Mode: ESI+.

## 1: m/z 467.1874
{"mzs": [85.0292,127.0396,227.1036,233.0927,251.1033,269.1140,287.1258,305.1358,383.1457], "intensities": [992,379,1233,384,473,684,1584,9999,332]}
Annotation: The ion is C18H31N2O12+. tR 101 s.
Fragment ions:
85.0292 = C4H5O2+
227.1036 = C10H15N2O4+
251.1033 = C12H15N2O4+
269.1140 = C12H17N2O5+ (loss of C6H14O7)
287.1258 = C12H19N2O6+ (loss of C6H12O6)
305.1358 = C12H21N2O7+ (loss of C6H10O5)

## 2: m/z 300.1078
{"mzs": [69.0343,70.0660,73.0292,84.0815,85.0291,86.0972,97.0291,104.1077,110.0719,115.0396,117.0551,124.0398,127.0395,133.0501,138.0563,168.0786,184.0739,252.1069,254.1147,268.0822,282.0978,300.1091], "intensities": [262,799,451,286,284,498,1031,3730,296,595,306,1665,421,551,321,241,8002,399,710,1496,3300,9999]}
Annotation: Formula C13H17NO7 ([M+H]+), rings plus double bonds: 6. No structure assigned. tR 101 s.
Fragment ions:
70.0660 = C4H8N+
73.0292 = C3H5O2+
86.0972 = C5H12N+
97.0291 = C5H5O2+
104.1077 = C5H14NO+ (loss of C8H4O6)
115.0396 = C5H7O3+ (loss of C8H11NO4)
124.0398 = C6H6NO2+ (loss of C7H12O5)
127.0395 = C6H7O3+ (loss of C7H11NO4)
133.0501 = C5H9O4+ (loss of C8H9NO3)
138.0563 = C7H8NO2+ (loss of C6H10O5)
184.0739 = C9H12O4+•
268.0822 = C12H14NO6+ (loss of CH4O)
282.0978 = C13H16NO6+ (loss of H2O)
300.1091 = C13H18NO7+ (precursor)

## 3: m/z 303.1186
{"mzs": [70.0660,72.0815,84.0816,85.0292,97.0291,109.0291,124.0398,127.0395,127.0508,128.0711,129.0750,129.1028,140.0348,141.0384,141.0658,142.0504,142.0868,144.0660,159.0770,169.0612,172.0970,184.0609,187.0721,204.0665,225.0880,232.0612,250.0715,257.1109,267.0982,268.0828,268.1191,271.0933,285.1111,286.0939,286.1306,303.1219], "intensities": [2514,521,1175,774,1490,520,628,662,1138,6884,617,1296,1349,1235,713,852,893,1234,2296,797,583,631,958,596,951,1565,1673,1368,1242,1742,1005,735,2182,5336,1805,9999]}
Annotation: The ion is C12H19N2O7+. tR 101 s.
Fragment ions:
70.0660 = C4H8N+
72.0815 = C4H10N+
84.0816 = C5H10N+
85.0292 = C4H5O2+
97.0291 = C5H5O2+
109.0291 = C6H5O2+ (loss of C6H14N2O5)
124.0398 = C6H6NO2+ (loss of C6H13NO5)
127.0395 = C6H7O3+ (loss of C6H12N2O4)
127.0508 = C5H7N2O2+ (loss of C7H12O5)
128.0711 = C6H10NO2+ (loss of C6H9NO5)
129.1028 = C6H13N2O+ (loss of C6H6O6)
140.0348 = C6H6NO3+ (loss of C6H13NO4)
141.0658 = C6H9N2O2+ (loss of C6H10O5)
142.0504 = C6H8NO3+ (loss of C6H11NO4)
142.0868 = C7H12NO2+ (loss of C5H7NO5)
144.0660 = C6H10NO3+ (loss of C6H9NO4)
159.0770 = C6H11N2O3+ (loss of C6H8O4)
169.0612 = C7H9N2O3+ (loss of C5H10O4)
172.0970 = C8H14NO3+ (loss of C4H5NO4)
184.0609 = C8H10NO4+ (loss of C4H9NO3)
187.0721 = C7H11N2O4+ (loss of C5H8O3)
204.0665 = C11H10NO3+ (loss of CH9NO4)
225.0880 = C10H13N2O4+ (loss of C2H6O3)
232.0612 = C12H10NO4+ (loss of H9NO3)
250.0715 = C12H12NO5+ (loss of 2 H2O + NH3)
267.0982 = C12H15N2O5+ (loss of 2 H2O)
268.0828 = C12H14NO6+ (loss of H2O + NH3)
271.0933 = C11H15N2O6+ (loss of CH4O)
286.0939 = C12H16NO7+ (loss of NH3)
303.1219 = C12H19N2O7+ (precursor)

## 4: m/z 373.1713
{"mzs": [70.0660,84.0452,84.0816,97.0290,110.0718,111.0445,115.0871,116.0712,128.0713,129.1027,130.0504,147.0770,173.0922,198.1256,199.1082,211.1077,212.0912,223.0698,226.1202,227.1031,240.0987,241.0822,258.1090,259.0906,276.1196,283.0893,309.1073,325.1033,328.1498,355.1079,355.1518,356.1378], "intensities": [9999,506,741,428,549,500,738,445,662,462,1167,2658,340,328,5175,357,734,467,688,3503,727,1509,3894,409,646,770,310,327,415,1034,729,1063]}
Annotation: Likely formula C15H24N4O7 ([M+H]+, ion C15H25N4O7+). Class: Carboxylic acids and derivatives. tR 101 s.
Fragment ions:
70.0660 = C4H8N+
84.0452 = C4H6NO+
84.0816 = C5H10N+
97.0290 = C5H5O2+
110.0718 = C5H8N3+
111.0445 = C6H7O2+
115.0871 = C5H11N2O+
116.0712 = C5H10NO2+
128.0713 = C6H10NO2+
129.1027 = C6H13N2O+
130.0504 = C5H8NO3+
147.0770 = C5H11N2O3+
199.1082 = C9H15N2O3+ (loss of C6H10N2O4)
226.1202 = C10H16N3O3+ (loss of C5H9NO4)
227.1031 = C10H15N2O4+ (loss of C5H10N2O3)
240.0987 = C10H14N3O4+ (loss of C5H11NO3)
241.0822 = C10H13N2O5+ (loss of C5H12N2O2)
258.1090 = C10H16N3O5+ (loss of C5H9NO2)
276.1196 = C10H18N3O6+ (loss of C5H7NO)

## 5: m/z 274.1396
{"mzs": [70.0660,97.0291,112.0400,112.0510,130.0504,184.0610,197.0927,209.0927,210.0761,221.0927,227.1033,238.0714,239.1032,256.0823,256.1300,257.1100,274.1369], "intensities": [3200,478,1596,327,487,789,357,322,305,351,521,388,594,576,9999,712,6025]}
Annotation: The ion is C11H20N3O5+. tR 101 s.
Fragment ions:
70.0660 = C4H8N+
97.0291 = C5H5O2+ (loss of C6H15N3O3)
112.0400 = C5H6NO2+ (loss of C6H14N2O3)
130.0504 = C5H8NO3+ (loss of C6H12N2O2)
184.0610 = C8H10NO4+ (loss of C3H10N2O)
227.1033 = C10H15N2O4+ (loss of CH5NO)
239.1032 = C11H15N2O4+ (loss of H2O + NH3)
256.1300 = C11H18N3O4+ (loss of H2O)

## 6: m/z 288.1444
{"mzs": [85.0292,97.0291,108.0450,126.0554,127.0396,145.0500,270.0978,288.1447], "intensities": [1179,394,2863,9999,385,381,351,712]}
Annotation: The ion is C13H22NO6+. tR 102 s.
Fragment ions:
85.0292 = C4H5O2+
108.0450 = C6H6NO+ (loss of C7H16O5)
126.0554 = C6H8NO2+ (loss of C7H14O4)
288.1447 = C13H22NO6+ (precursor)

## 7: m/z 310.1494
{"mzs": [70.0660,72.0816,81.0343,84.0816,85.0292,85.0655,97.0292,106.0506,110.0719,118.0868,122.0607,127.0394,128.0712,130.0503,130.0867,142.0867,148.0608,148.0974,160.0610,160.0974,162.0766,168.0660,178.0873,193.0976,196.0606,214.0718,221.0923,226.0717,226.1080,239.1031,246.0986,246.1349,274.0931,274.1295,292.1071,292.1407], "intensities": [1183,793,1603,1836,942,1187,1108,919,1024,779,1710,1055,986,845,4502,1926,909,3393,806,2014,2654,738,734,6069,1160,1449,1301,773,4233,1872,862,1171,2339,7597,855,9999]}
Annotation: Likely formula C12H23NO8 ([M+H]+, ion C12H24NO8+). tR 102 s.
Fragment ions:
70.0660 = C4H8N+
72.0816 = C4H10N+
81.0343 = C5H5O+
84.0816 = C5H10N+
85.0292 = C4H5O2+
85.0655 = C5H9O+
97.0292 = C5H5O2+
106.0506 = C3H8NO3+
118.0868 = C5H12NO2+ (loss of C7H12O6)
122.0607 = C7H8NO+ (loss of C5H16O7)
127.0394 = C6H7O3+ (loss of C6H17NO5)
128.0712 = C6H10NO2+ (loss of C6H14O6)
130.0503 = C5H8NO3+ (loss of C7H16O5)
130.0867 = C6H12NO2+ (loss of C6H12O6)
142.0867 = C7H12NO2+ (loss of C5H12O6)
148.0608 = C5H10NO4+ (loss of C7H14O4)
148.0974 = C6H14NO3+ (loss of C6H10O5)
160.0610 = C6H10NO4+ (loss of C6H14O4)
160.0974 = C7H14NO3+ (loss of C5H10O5)
162.0766 = C6H12NO4+ (loss of C6H12O4)
168.0660 = C8H10NO3+ (loss of C4H14O5)
178.0873 = C10H12NO2+ (loss of C2H12O6)
196.0606 = C9H10NO4+ (loss of C3H14O4)
214.0718 = C9H12NO5+ (loss of C3H12O3)
226.0717 = C10H12NO5+ (loss of C2H12O3)
226.1080 = C11H16NO4+ (loss of CH8O4)
246.0986 = C10H16NO6+ (loss of C2H8O2)
246.1349 = C11H20NO5+ (loss of CH2O2 + H2O)
274.1295 = C12H20NO6+ (loss of 2 H2O)
292.1407 = C12H22NO7+ (loss of H2O)

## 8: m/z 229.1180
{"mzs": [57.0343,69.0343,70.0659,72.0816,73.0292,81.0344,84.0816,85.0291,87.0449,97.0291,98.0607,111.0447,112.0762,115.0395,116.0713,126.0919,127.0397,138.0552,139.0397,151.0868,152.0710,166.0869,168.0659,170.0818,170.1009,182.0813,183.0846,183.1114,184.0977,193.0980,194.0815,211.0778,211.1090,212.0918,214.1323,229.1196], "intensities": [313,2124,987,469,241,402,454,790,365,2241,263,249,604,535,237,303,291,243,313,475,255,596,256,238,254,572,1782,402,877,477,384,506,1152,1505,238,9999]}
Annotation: The ion is C10H17N2O4+. tR 103 s.
Fragment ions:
57.0343 = C3H5O+ (loss of C7H12N2O3)
69.0343 = C4H5O+ (loss of C6H12N2O3)
70.0659 = C4H8N+ (loss of C6H9NO4)
72.0816 = C4H10N+ (loss of C6H7NO4)
73.0292 = C3H5O2+ (loss of C7H12N2O2)
81.0344 = C5H5O+ (loss of C5H12N2O3)
84.0816 = C5H10N+ (loss of C5H7NO4)
85.0291 = C4H5O2+ (loss of C6H12N2O2)
87.0449 = C4H7O2+ (loss of C6H10N2O2)
97.0291 = C5H5O2+ (loss of C5H12N2O2)
98.0607 = C5H8NO+ (loss of C5H9NO3)
111.0447 = C6H7O2+ (loss of C4H10N2O2)
112.0762 = C6H10NO+ (loss of C4H7NO3)
115.0395 = C5H7O3+ (loss of C5H10N2O)
116.0713 = C5H10NO2+ (loss of C5H7NO2)
126.0919 = C7H12NO+ (loss of C3H5NO3)
127.0397 = C6H7O3+ (loss of C4H10N2O)
138.0552 = C7H8NO2+ (loss of C3H9NO2)
139.0397 = C7H7O3+ (loss of C3H10N2O)
151.0868 = C8H11N2O+ (loss of C2H6O3)
152.0710 = C8H10NO2+ (loss of C2H7NO2)
166.0869 = C9H12NO2+ (loss of CH5NO2)
168.0659 = C8H10NO3+ (loss of C2H7NO)
170.0818 = C8H12NO3+ (loss of C2H5NO)
182.0813 = C9H12NO3+ (loss of CH5NO)
184.0977 = C9H14NO3+ (loss of CH3NO)
193.0980 = C10H13N2O2+ (loss of 2 H2O)
194.0815 = C10H12NO3+ (loss of H2O + NH3)
211.1090 = C10H15N2O3+ (loss of H2O)
212.0918 = C10H14NO4+ (loss of NH3)
229.1196 = C10H17N2O4+ (precursor)

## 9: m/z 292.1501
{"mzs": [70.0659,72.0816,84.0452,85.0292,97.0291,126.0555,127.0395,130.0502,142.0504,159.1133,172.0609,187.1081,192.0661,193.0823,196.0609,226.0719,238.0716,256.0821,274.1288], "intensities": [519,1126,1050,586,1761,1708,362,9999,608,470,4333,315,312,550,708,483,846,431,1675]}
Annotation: The ion is C11H22N3O6+. Another ion of the same compound would help confirm this. tR 103 s.
Fragment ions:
70.0659 = C4H8N+
72.0816 = C4H10N+
84.0452 = C4H6NO+
85.0292 = C4H5O2+
97.0291 = C5H5O2+ (loss of C6H17N3O4)
126.0555 = C6H8NO2+ (loss of C5H14N2O4)
130.0502 = C5H8NO3+ (loss of C6H14N2O3)
142.0504 = C6H8NO3+ (loss of C5H14N2O3)
159.1133 = C7H15N2O2+ (loss of C4H7NO4)
172.0609 = C7H10NO4+ (loss of C4H12N2O2)
193.0823 = C6H13N2O5+ (loss of C5H9NO)
196.0609 = C9H10NO4+ (loss of C2H12N2O2)

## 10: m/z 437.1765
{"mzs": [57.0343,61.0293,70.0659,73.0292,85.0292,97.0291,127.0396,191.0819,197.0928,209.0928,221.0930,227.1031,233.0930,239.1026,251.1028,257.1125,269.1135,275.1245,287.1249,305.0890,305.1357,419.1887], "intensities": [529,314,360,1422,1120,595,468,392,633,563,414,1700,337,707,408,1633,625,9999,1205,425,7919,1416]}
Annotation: Best ion formula, uncertain: C17H29N2O11+. tR 103 s.
Fragment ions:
57.0343 = C3H5O+
73.0292 = C3H5O2+
85.0292 = C4H5O2+
97.0291 = C5H5O2+
127.0396 = C6H7O3+
197.0928 = C9H13N2O3+
209.0928 = C10H13N2O3+
221.0930 = C11H13N2O3+
227.1031 = C10H15N2O4+
269.1135 = C12H17N2O5+ (loss of C5H12O6)
275.1245 = C11H19N2O6+ (loss of C6H10O5)
287.1249 = C12H19N2O6+ (loss of C5H10O5)
305.0890 = C12H17O9+ (loss of C5H12N2O2)
305.1357 = C12H21N2O7+ (loss of C5H8O4)

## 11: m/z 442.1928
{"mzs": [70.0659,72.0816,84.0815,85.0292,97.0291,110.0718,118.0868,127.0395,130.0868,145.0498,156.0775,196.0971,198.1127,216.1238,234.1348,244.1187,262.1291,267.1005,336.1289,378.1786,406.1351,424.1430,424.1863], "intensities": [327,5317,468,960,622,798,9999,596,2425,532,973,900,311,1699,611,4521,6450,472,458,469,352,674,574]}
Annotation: Likely formula C17H31NO12 ([M+H]+, ion C17H32NO12+). tR 103 s.
Fragment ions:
72.0816 = C4H10N+
84.0815 = C5H10N+
85.0292 = C4H5O2+
97.0291 = C5H5O2+
118.0868 = C5H12NO2+
127.0395 = C6H7O3+
130.0868 = C6H12NO2+
145.0498 = C6H9O4+
196.0971 = C10H14NO3+
216.1238 = C10H18NO4+
234.1348 = C10H20NO5+
244.1187 = C11H18NO5+ (loss of C6H14O7)
262.1291 = C11H20NO6+ (loss of C6H12O6)
378.1786 = C16H28NO9+ (loss of CH2O2 + H2O)

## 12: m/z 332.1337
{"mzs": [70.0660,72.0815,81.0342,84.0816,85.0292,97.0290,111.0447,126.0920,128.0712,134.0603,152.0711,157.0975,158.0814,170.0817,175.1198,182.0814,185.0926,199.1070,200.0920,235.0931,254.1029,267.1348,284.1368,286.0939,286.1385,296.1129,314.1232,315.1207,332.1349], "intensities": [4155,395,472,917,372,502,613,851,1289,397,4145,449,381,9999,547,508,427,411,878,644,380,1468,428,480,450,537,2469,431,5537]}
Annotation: The ion is C14H22NO8+. tR 103 s.
Fragment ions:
70.0660 = C4H8N+
81.0342 = C5H5O+
84.0816 = C5H10N+
97.0290 = C5H5O2+
111.0447 = C6H7O2+
126.0920 = C7H12NO+
128.0712 = C6H10NO2+
152.0711 = C8H10NO2+ (loss of C6H12O6)
170.0817 = C8H12NO3+ (loss of C6H10O5)
182.0814 = C9H12NO3+ (loss of C5H10O5)
200.0920 = C9H14NO4+ (loss of C5H8O4)
286.0939 = C12H16NO7+ (loss of C2H6O)
332.1349 = C14H22NO8+ (precursor)

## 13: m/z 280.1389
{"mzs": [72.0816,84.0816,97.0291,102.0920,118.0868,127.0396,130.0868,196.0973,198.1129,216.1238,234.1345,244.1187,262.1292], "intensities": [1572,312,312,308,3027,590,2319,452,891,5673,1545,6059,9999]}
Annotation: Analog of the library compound (CC(C)CC(NC(C=O)C(O)C(O)C(O)CO)C(=O)O); mass difference -14.0157, -CH2. So [M+H]+ of C11H21NO7. The link is tentative. tR 103 s.
Fragment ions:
72.0816 = C4H10N+
97.0291 = C5H5O2+ (loss of C6H17NO5)
118.0868 = C5H12NO2+ (loss of C6H10O5)
127.0396 = C6H7O3+ (loss of C5H15NO4)
196.0973 = C10H14NO3+ (loss of CH8O4)
198.1129 = C10H16NO3+ (loss of CH6O4)
216.1238 = C10H18NO4+ (loss of CH2O2 + H2O)
234.1345 = C10H20NO5+ (loss of CH2O2)
244.1187 = C11H18NO5+ (loss of 2 H2O)
262.1292 = C11H20NO6+ (loss of H2O)

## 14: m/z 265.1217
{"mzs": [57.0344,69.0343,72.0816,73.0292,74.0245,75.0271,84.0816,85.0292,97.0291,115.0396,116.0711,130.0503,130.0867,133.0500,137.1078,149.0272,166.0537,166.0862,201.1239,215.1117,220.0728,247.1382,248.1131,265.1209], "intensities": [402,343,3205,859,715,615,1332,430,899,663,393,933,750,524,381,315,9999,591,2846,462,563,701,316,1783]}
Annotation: Likely formula C10H20N2O4S ([M+H]+, ion C10H21N2O4S+). tR 103 s.
Fragment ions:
57.0344 = C3H5O+
72.0816 = C4H10N+ (loss of C6H11NO4S)
73.0292 = C3H5O2+ (loss of C7H16N2O2S)
74.0245 = C2H4NO2+ (loss of C8H17NO2S)
75.0271 = C3H7S+ (loss of C7H14N2O4)
84.0816 = C5H10N+ (loss of C5H11NO4S)
85.0292 = C4H5O2+ (loss of C6H16N2O2S)
97.0291 = C5H5O2+ (loss of C5H16N2O2S)
115.0396 = C5H7O3+ (loss of C5H14N2OS)
130.0503 = C5H8NO3+ (loss of C5H13NOS)
130.0867 = C6H12NO2+ (loss of C4H9NO2S)
133.0500 = C5H9O4+ (loss of C5H12N2S)
166.0537 = C5H12NO3S+ (loss of C5H9NO)
166.0862 = C9H12NO2+ (loss of CH9NO2S)
201.1239 = C9H17N2O3+ (loss of CH4OS)
265.1209 = C10H21N2O4S+ (precursor)
Structure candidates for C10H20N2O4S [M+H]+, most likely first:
CC(C)C(N)C(=O)NC(CC[S+](C)[O-])C(=O)O 34%
not listed 66%

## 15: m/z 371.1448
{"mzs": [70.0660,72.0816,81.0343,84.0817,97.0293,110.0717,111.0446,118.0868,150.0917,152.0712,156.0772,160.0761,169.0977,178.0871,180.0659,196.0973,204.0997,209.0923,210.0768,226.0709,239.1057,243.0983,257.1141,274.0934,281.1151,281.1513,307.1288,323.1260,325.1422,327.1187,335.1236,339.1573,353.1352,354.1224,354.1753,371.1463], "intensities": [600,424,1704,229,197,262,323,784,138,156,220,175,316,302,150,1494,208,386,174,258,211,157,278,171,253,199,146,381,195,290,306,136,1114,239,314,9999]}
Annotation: The ion is best explained as C16H23N2O8+. tR 104 s.
Fragment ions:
70.0660 = C4H8N+
72.0816 = C4H10N+
81.0343 = C5H5O+
84.0817 = C5H10N+
97.0293 = C5H5O2+
111.0446 = C6H7O2+
118.0868 = C5H12NO2+
150.0917 = C9H12NO+
152.0712 = C8H10NO2+
160.0761 = C10H10NO+
169.0977 = C8H13N2O2+
178.0871 = C10H12NO2+ (loss of C6H11NO6)
180.0659 = C9H10NO3+ (loss of C7H13NO5)
196.0973 = C10H14NO3+ (loss of C6H9NO5)
209.0923 = C10H13N2O3+ (loss of C6H10O5)
210.0768 = C10H12NO4+ (loss of C6H11NO4)
243.0983 = C10H15N2O5+ (loss of C6H8O3)
257.1141 = C11H17N2O5+ (loss of C5H6O3)
274.0934 = C11H16NO7+ (loss of C5H7NO)
281.1151 = C13H17N2O5+ (loss of C3H6O3)
281.1513 = C14H21N2O4+ (loss of C2H2O4)
323.1260 = C15H19N2O6+ (loss of CH4O2)
325.1422 = C15H21N2O6+ (loss of CH2O2)
353.1352 = C16H21N2O7+ (loss of H2O)
371.1463 = C16H23N2O8+ (precursor)

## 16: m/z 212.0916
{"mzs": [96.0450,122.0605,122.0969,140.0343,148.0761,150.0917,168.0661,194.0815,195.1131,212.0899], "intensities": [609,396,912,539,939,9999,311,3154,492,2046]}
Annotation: The ion is C10H14NO4+. tR 104 s.
Fragment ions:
96.0450 = C5H6NO+ (loss of C5H8O3)
122.0969 = C8H12N+ (loss of C2H2O4)
140.0343 = C6H6NO3+ (loss of C4H8O)
148.0761 = C9H10NO+ (loss of CH2O2 + H2O)
150.0917 = C9H12NO+ (loss of CH2O3)
194.0815 = C10H12NO3+ (loss of H2O)

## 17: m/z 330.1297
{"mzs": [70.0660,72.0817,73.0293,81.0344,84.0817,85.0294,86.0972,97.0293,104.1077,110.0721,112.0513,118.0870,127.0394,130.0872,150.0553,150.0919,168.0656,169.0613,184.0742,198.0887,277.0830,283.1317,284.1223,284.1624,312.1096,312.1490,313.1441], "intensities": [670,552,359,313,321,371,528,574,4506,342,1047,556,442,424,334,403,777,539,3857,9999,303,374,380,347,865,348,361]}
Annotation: C13H20N3O7+ fits the precursor and fragments; [M+H]+ of C13H19N3O7. Structure not assigned. tR 105 s.
Fragment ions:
70.0660 = C4H8N+
72.0817 = C4H10N+
86.0972 = C5H12N+
97.0293 = C5H5O2+
104.1077 = C5H14NO+
112.0513 = C4H6N3O+
118.0870 = C5H12NO2+
127.0394 = C6H7O3+
130.0872 = C6H12NO2+
150.0919 = C9H12NO+ (loss of C4H8N2O6)
168.0656 = C8H10NO3+ (loss of C5H10N2O4)
169.0613 = C7H9N2O3+ (loss of C6H11NO4)
184.0742 = C9H12O4+•
198.0887 = C8H12N3O3+ (loss of C5H8O4)

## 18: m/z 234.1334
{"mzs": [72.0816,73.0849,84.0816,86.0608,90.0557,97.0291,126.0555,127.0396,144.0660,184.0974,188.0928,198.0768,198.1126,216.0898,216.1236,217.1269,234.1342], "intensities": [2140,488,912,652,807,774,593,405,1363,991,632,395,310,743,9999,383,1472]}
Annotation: The ion is C10H20NO5+. tR 105 s.
Fragment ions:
72.0816 = C4H10N+ (loss of C6H10O5)
84.0816 = C5H10N+ (loss of C5H10O5)
86.0608 = C4H8NO+ (loss of C6H12O4)
90.0557 = C3H8NO2+ (loss of C7H12O3)
97.0291 = C5H5O2+ (loss of C5H15NO3)
126.0555 = C6H8NO2+ (loss of C4H12O3)
127.0396 = C6H7O3+ (loss of C4H13NO2)
144.0660 = C6H10NO3+ (loss of C4H10O2)
184.0974 = C9H14NO3+ (loss of CH6O2)
188.0928 = C8H14NO4+ (loss of C2H6O)
216.1236 = C10H18NO4+ (loss of H2O)
234.1342 = C10H20NO5+ (precursor)

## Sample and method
Source given for the study: cereal vinegar sediment (food)
Acquired on: Q Exactive HF-X
Sample: method: positive mode, HSS T3, Q Exactive HF-X; material: cereal vinegar sediment; extract: 80% methanol
Title: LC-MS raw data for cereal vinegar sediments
